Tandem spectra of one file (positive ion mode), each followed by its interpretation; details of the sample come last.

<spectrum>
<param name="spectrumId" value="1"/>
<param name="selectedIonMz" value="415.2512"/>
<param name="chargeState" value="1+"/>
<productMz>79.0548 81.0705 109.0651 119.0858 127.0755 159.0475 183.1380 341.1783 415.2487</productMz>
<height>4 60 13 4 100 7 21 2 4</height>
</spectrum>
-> Level 4: C22H38O5S | [M+H]+. Retention 619 s.
Assigned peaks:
  79.0548: C6H7+
  81.0705: C6H9+
  109.0651: C7H9O+
  119.0858: C9H11+
  127.0755: C7H11O2+
  159.0475: C7H11O2S+
  183.1380: C11H19O2+
  415.2487: C22H39O5S+ precursor

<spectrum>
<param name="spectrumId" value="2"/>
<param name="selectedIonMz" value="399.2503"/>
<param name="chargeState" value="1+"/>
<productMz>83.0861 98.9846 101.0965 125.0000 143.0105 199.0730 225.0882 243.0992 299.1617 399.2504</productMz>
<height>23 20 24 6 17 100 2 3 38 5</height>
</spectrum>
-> Neutral formula C18H39O7P ([M+H]+); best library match Tri(butoxyethyl)phosphate, SMILES CCCCOCCOP(=O)(OCCOCCCC)OCCOCCCC. Belongs to Organic acids and derivatives > Organic phosphoric acids and derivatives. Retention 622 s.
Assigned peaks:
  83.0861: C6H11+
  98.9846: H4O4P+
  101.0965: C6H13O+
  125.0000: C2H6O4P+
  143.0105: C2H8O5P+
  199.0730: C6H16O5P+
  243.0992: C8H20O6P+ loss of C10H20O
  299.1617: C12H28O6P+ loss of C6H12O
  399.2504: C18H40O7P+ precursor

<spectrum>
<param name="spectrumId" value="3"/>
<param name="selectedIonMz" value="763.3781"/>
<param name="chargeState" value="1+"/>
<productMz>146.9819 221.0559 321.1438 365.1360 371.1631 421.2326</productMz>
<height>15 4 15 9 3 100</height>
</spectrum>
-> Not annotated. Retention 626 s.

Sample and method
Species named by the depositors: Lingulodinium
Mass spectrometer: Q Exactive
Method: positive mode
Material: sea spray aerosol (PPL extracted)
Setting: coastal pier, red tide bloom
Data set: Environmental Metabolomics from Red Tide, Spring 2020 at Scripps Pier (San Diego, Southern California), TOM + SSA
